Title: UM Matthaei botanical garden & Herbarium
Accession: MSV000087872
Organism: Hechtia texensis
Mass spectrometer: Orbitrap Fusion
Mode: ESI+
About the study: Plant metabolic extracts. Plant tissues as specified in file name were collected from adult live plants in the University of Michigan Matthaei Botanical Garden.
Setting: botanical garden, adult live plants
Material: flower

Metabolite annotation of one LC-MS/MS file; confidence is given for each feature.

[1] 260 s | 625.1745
66.9502	4%
129.9181	5%
151.0388	15% C8H7O3+
167.0313	9% C6H8NaO4+
177.0152	5% C7H6NaO4+
233.8156	5%
287.0737	9% C10H16NaO8+
343.0816	6% C18H15O7+
343.3688	5%
348.7054	5%
358.4217	5%
361.0891	40% C16H18NaO8+
379.0985	7% C16H20NaO9+
625.1729	100% precursor
-> C26H34NaO16+; most likely C26H34O16 as [M+Na]+. No structure assigned. Likely class: Cinnamic acids and derivatives.
Structure candidates for C26H34O16 [M+Na]+, most likely first: 6% COc1cc(C=CC(=O)OC2C(O)C(CO)OC2(CO)OC2OC(COC(C)=O)C(OC(C)=O)C(O)C2O)ccc1O (in silico) | 5% COc1cc(C=CC(=O)OC2C(O)C(CO)OC2(CO)OC2OC(COC(C)=O)C(O)C(OC(C)=O)C2O)ccc1O (in silico) | 5% COc1cc(C=CC(=O)OC2C(O)C(CO)OC2(CO)OC2OC(COC(C)=O)C(O)C(O)C2OC(C)=O)ccc1O (in silico) | 84% none of these

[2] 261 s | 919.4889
85.0288	21% C4H5O2+
97.0288	5% C5H5O2+
109.0648	3%
115.0755	11% C6H11O2+
127.0389	12%
143.0857	3%
145.0492	16% C6H9O4+
145.1010	3%
147.1165	16% C11H15+
163.0598	5% C6H11O5+
167.1065	6% C10H15O2+
171.1166	4%
197.1326	3%
253.1946	38% C19H25+
269.1893	2%
271.2051	100% C19H27O+
283.2421	4% C21H31+
289.2159	46% C19H29O2+
301.2520	2%
303.0490	7% C15H11O7+
397.3100	6% C27H41O2+
415.2462	7% C25H35O5+
415.3212	9% C27H43O3+
433.2610	7% C25H37O6+
433.3278	6%
451.2680	52% C25H39O7+
595.3889	7%
613.3220	7% C31H49O12+
-> The ion is C45H75O19+. Likely class: Steroids and steroid derivatives.
Structure candidates for C45H74O19 [M+H]+, most likely first: 4% CC(CCC1(O)OC2CC3C4CC=C5CC(OC6OC(CO)C(OC7OC(CO)C(O)C(O)C7O)C(O)C6O)CCC5(C)C4CCC3(C)C2C1C)COC1OC(CO)C(O)C(O)C1O | 4% Melongoside O, CC(CCC1(O)OC2CC3C4CC=C5CC(OC6OC(CO)C(O)C(OC7OC(CO)C(O)C(O)C7O)C6O)CCC5(C)C4CCC3(C)C2C1C)COC1OC(CO)C(O)C(O)C1O | 3% CC(CCC1(O)OC2CC3C4CC=C5CC(OC6OC(CO)C(O)C(O)C6OC6OC(CO)C(O)C(O)C6O)CCC5(C)C4CCC3(C)C2C1C)COC1OC(CO)C(O)C(O)C1O | 89% none of these

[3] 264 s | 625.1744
55.0037	1%
85.0287	1%
151.0390	1% C8H7O3+
163.0388	2% C9H7O3+
167.0310	14% C6H8NaO4+
210.1965	1%
287.0733	21% C10H16NaO8+
317.0651	11%
337.2354	2%
337.2708	2%
361.0887	32% C16H18NaO8+
379.0998	8% C16H20NaO9+
625.1725	100% precursor
-> C26H34NaO16+; most likely C26H34O16 as [M+Na]+. No structure assigned. Likely class: Cinnamic acids and derivatives.
Structure candidates for C26H34O16 [M+Na]+, most likely first: 6% COc1cc(C=CC(=O)OC2C(O)C(CO)OC2(CO)OC2OC(COC(C)=O)C(OC(C)=O)C(O)C2O)ccc1O (in silico) | 5% COc1cc(C=CC(=O)OC2C(O)C(CO)OC2(CO)OC2OC(COC(C)=O)C(O)C(OC(C)=O)C2O)ccc1O (in silico) | 5% COc1cc(C=CC(=O)OC2C(O)C(CO)OC2(CO)OC2OC(COC(C)=O)C(O)C(O)C2OC(C)=O)ccc1O (in silico) | 84% none of these

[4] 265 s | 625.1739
151.0385	1%
163.0394	1%
167.0311	10% C6H8NaO4+
269.0617	1%
281.7750	1%
287.0732	19% C10H16NaO8+
317.0659	3% C16H13O7+
361.0887	27% C16H18NaO8+
379.0991	6% C16H20NaO9+
625.1727	100% precursor
-> C26H34NaO16+; most likely C26H34O16 as [M+Na]+. No structure assigned. Likely class: Cinnamic acids and derivatives.
Structure candidates for C26H34O16 [M+Na]+, most likely first: 6% COc1cc(C=CC(=O)OC2C(O)C(CO)OC2(CO)OC2OC(COC(C)=O)C(OC(C)=O)C(O)C2O)ccc1O (in silico) | 5% COc1cc(C=CC(=O)OC2C(O)C(CO)OC2(CO)OC2OC(COC(C)=O)C(O)C(OC(C)=O)C2O)ccc1O (in silico) | 5% COc1cc(C=CC(=O)OC2C(O)C(CO)OC2(CO)OC2OC(COC(C)=O)C(O)C(O)C2OC(C)=O)ccc1O (in silico) | 84% none of these

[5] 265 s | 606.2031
82.8692	7%
83.1133	6%
88.0678	8%
88.0736	7%
99.0441	12% C5H7O2+
109.0285	16% C6H5O2+
127.0390	58%
163.0389	100% C9H7O3+
166.9357	6%
210.1567	7%
307.0791	14%
325.0912	96% C15H17O8+
337.2390	11% C20H33O4+
337.2729	13%
399.8889	8%
-> C25H36NO16+; most likely C25H32O16 as [M+NH4]+. No structure assigned.

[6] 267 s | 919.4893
69.0705	8% C5H9+
85.0289	50% C4H5O2+
91.0392	14% C3H7O3+
95.0859	5% C7H11+
97.0287	16% C5H5O2+
115.0755	20% C6H11O2+
127.0391	30%
142.1344	6%
145.0494	42% C6H9O4+
147.1168	15% C11H15+
163.0602	13% C6H11O5+
167.1068	10% C10H15O2+
243.2082	10%
253.1954	45% C19H25+
271.2057	100% C19H27O+
283.2406	10%
289.2158	86% C19H29O2+
301.2503	8%
372.9194	6%
397.3047	12%
415.3188	11%
433.3309	15% C27H45O4+
451.2685	19% C25H39O7+
595.3829	11% C33H55O9+
613.3154	39%
757.4330	22%
-> The ion is C45H75O19+. Likely class: Steroids and steroid derivatives.
Structure candidates for C45H74O19 [M+H]+, most likely first: 4% CC(CCC1(O)OC2CC3C4CC=C5CC(OC6OC(CO)C(OC7OC(CO)C(O)C(O)C7O)C(O)C6O)CCC5(C)C4CCC3(C)C2C1C)COC1OC(CO)C(O)C(O)C1O | 4% Melongoside O, CC(CCC1(O)OC2CC3C4CC=C5CC(OC6OC(CO)C(O)C(OC7OC(CO)C(O)C(O)C7O)C6O)CCC5(C)C4CCC3(C)C2C1C)COC1OC(CO)C(O)C(O)C1O | 3% CC(CCC1(O)OC2CC3C4CC=C5CC(OC6OC(CO)C(O)C(O)C6OC6OC(CO)C(O)C(O)C6O)CCC5(C)C4CCC3(C)C2C1C)COC1OC(CO)C(O)C(O)C1O | 89% none of these

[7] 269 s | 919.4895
69.0341	3%
69.0704	5% C5H9+
85.0289	36% C4H5O2+
97.0287	12% C5H5O2+
97.0649	2%
109.0284	2%
109.0650	6% C7H9O+
115.0757	9% C6H11O2+
127.0391	15%
145.0495	28% C6H9O4+
147.1170	2%
161.1326	4%
163.0600	4% C6H11O5+
167.1062	7% C10H15O2+
253.1945	12% C19H25+
271.2052	42% C19H27O+
283.2395	3%
289.2158	100% C19H29O2+
301.2515	3%
397.3107	2%
415.3189	14%
433.3320	12% C27H45O4+
451.2692	10% C25H39O7+
595.3856	4%
613.3258	2%
757.4404	7% C39H65O14+ (C6H10O5 lost)
-> The ion is C45H75O19+. Likely class: Steroids and steroid derivatives.
Structure candidates for C45H74O19 [M+H]+, most likely first: 4% CC(CCC1(O)OC2CC3C4CC=C5CC(OC6OC(CO)C(OC7OC(CO)C(O)C(O)C7O)C(O)C6O)CCC5(C)C4CCC3(C)C2C1C)COC1OC(CO)C(O)C(O)C1O | 4% Melongoside O, CC(CCC1(O)OC2CC3C4CC=C5CC(OC6OC(CO)C(O)C(OC7OC(CO)C(O)C(O)C7O)C6O)CCC5(C)C4CCC3(C)C2C1C)COC1OC(CO)C(O)C(O)C1O | 3% CC(CCC1(O)OC2CC3C4CC=C5CC(OC6OC(CO)C(O)C(O)C6OC6OC(CO)C(O)C(O)C6O)CCC5(C)C4CCC3(C)C2C1C)COC1OC(CO)C(O)C(O)C1O | 89% none of these

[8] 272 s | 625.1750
71.0497	5% C4H7O+
85.0287	10% C4H5O2+
151.0386	9% C8H7O3+
197.8636	4%
242.1996	5%
287.0722	9%
317.0648	100% C16H13O7+
357.1949	5%
361.0884	6%
379.0983	23%
564.5642	6%
620.8270	5%
625.1777	24% precursor
-> The ion is C28H33O16+.
